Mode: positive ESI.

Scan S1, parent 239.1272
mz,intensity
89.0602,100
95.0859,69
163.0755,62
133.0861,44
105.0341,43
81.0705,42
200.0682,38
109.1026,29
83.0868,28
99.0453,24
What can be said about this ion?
Composition C13H19O4+; not identified further. Confidence 0.97. Retention time: 0.2 min.
Annotated peaks: 81.0705 = C6H9+ | 89.0602 = C4H9O2+ | 95.0859 = C7H11+ | 105.0341 = C7H5O+ | 163.0755 = C10H11O2+ (C3H8O2 lost)

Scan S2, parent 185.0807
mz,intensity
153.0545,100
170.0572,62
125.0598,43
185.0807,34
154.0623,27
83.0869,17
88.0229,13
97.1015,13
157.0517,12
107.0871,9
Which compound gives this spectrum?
Ion C9H13O4+, likely [M+H]+ of C9H12O4; structure open. Confidence 0.99. Retention time: 0.2 min.
Annotated peaks: 97.1015 = C7H13+ (C2O4 lost) | 125.0598 = C7H9O2+ (C2H4O2 lost) | 153.0545 = C8H9O3+ (CH4O lost) | 154.0623 = C8H10O3+• | 170.0572 = C8H10O4+• | 185.0807 = C9H13O4+ precursor

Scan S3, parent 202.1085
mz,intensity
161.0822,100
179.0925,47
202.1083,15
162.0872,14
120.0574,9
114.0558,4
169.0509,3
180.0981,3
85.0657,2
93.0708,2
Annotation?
Composition C10H12N5+; not identified further. Confidence 0.99. Retention time: 0.3 min.
Annotated peaks: 161.0822 = C8H9N4+ (C2H3N lost) | 202.1083 = C10H12N5+ precursor

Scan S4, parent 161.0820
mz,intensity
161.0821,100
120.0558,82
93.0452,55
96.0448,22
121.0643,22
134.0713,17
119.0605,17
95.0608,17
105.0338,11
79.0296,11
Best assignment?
Composition C8H9N4+; not identified further. Confidence 0.97. Retention time: 0.3 min.
Annotated peaks: 79.0296 = C4H3N2+ (C4H6N2 lost) | 93.0452 = C5H5N2+ (C3H4N2 lost) | 95.0608 = C5H7N2+ (C3H2N2 lost) | 119.0605 = C7H7N2+ (CH2N2 lost) | 120.0558 = C6H6N3+ (C2H3N lost) | 121.0643 = C6H7N3+• | 134.0713 = C7H8N3+ (HCN lost) | 161.0821 = C8H9N4+ precursor

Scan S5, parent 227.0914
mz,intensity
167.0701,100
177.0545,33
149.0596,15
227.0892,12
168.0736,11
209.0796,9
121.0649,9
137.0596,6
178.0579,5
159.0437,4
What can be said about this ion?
Ion C11H15O5+, likely [M+H]+ of C11H14O5; structure open. Confidence 0.97. Retention time: 0.5 min.
Annotated peaks: 121.0649 = C8H9O+ | 137.0596 = C8H9O2+ (C3H6O3 lost) | 149.0596 = C9H9O2+ (C2H6O3 lost) | 159.0437 = C10H7O2+ (CH8O3 lost) | 167.0701 = C9H11O3+ (C2H4O2 lost) | 177.0545 = C10H9O3+ (CH6O2 lost) | 227.0892 = C11H15O5+ precursor

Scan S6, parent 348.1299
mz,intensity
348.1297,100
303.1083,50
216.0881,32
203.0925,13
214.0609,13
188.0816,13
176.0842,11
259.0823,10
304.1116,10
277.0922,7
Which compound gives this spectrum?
[M+H]+ of C15H17N5O5: Kinetin Riboside, OCC1OC(n2cnc3c(NCc4ccco4)ncnc32)C(O)C1O, or an isomer much like it. Confidence 0.91. Retention time: 0.6 min.
Annotated peaks: 176.0842 = C11H12O2+• | 188.0816 = C10H10N3O+ | 214.0609 = C11H8N3O2+ | 216.0881 = C10H10N5O+ | 259.0823 = C12H11N4O3+ (C3H7NO2 lost) | 277.0922 = C12H13N4O4+ (C3H5NO lost) | 303.1083 = C14H15N4O4+ (CH3NO lost) | 348.1297 = C15H18N5O5+ precursor
Ranked candidates for C15H17N5O5 [M+H]+: Kinetin Riboside, OCC1OC(n2cnc3c(NCc4ccco4)ncnc32)C(O)C1O, p=48% | CC#Cc1nc(N)c2c(C(N)=O)cn(C3OC(CO)C(O)C3O)c2n1, p=6% | other, p=46%

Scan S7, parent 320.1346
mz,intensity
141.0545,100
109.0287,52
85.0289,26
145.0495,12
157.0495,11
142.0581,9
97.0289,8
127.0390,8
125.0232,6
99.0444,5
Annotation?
Ion C13H22NO8+, likely [M+NH4]+ of C13H18O8; structure open. Confidence 1.00. Retention time: 0.6 min.
Annotated peaks: 85.0289 = C4H5O2+ | 97.0289 = C5H5O2+ | 99.0444 = C5H7O2+ | 109.0287 = C6H5O2+ | 125.0232 = C6H5O3+ | 127.0390 = C6H7O3+ | 141.0545 = C7H9O3+ | 145.0495 = C6H9O4+ | 157.0495 = C7H9O4+
Ranked candidates for C13H18O8 [M+NH4]+: Methoxybenzenediol + O-Hex, COc1cc(O)ccc1OC1OC(CO)C(O)C(O)C1O, p=26% | COc1cc(O)cc(OC2OC(CO)C(O)C(O)C2O)c1, p=13% | Tachioside, COc1cc(OC2OC(CO)C(O)C(O)C2O)ccc1O, p=12% | COc1ccc(O)c(OC2OC(CO)C(O)C(O)C2O)c1, p=7% | COc1c(O)cccc1OC1OC(CO)C(O)C(O)C1O, p=6% | other, p=36%

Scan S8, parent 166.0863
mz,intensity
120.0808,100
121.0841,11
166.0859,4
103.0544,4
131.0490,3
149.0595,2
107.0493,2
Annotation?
Composition C9H12NO2+; not identified further. Likely class: Carboxylic acids and derivatives. Confidence 1.00. Retention time: 0.6 min.
Annotated peaks: 120.0808 = C8H10N+ (CH2O2 lost) | 166.0859 = C9H12NO2+ precursor

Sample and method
Listed for the study as a whole: Homo sapiens, environmental samples
MS platform: Orbitrap (Q-Exactive)
Study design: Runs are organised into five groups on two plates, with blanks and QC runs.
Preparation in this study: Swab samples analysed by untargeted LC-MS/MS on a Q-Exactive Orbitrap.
Sample metadata: material: swab
MassIVE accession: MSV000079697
